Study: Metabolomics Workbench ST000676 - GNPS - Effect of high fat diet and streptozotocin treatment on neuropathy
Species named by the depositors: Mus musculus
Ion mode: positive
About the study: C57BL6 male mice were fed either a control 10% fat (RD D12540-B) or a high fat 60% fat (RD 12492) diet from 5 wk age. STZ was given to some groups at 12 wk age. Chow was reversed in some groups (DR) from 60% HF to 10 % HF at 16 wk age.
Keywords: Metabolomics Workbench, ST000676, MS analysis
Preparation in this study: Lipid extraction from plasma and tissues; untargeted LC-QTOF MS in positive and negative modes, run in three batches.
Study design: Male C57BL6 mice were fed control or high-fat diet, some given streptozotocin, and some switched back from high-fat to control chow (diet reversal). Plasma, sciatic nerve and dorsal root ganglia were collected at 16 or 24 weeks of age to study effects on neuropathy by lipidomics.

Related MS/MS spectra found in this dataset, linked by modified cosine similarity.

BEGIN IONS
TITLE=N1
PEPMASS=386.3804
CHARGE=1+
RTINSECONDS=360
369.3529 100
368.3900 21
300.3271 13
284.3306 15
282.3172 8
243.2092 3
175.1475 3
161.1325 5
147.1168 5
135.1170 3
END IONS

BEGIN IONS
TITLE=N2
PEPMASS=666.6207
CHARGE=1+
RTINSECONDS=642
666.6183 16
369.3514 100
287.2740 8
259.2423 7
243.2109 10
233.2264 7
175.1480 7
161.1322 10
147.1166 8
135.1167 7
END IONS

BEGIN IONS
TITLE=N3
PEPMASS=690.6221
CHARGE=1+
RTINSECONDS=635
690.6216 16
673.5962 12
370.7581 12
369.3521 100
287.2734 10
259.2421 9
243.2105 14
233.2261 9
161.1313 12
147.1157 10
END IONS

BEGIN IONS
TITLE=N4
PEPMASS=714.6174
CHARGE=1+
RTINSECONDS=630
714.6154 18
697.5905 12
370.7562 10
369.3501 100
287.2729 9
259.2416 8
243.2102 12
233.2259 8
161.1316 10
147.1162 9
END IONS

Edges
N4 - N3: 23.9953 (+C2)
N4 - N2: 47.9968 (+C4)
N2 - N1: 280.2402 (+C18H32O2)

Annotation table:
N4: CE 22:6, C49H76O2, [M+NH4]+; cholesteryl ester by its class-specific fragments.
N3: CE 20:4, C47H76O2, [M+NH4]+; cholesteryl ester by its class-specific fragments.
N2: [M+NH4]+ of CE 18:2, C45H76O2 (rule-based lipid annotation).
N1: Likely formula C27H47N ([M+H]+, ion C27H48N+). Class: Steroids and steroid derivatives.
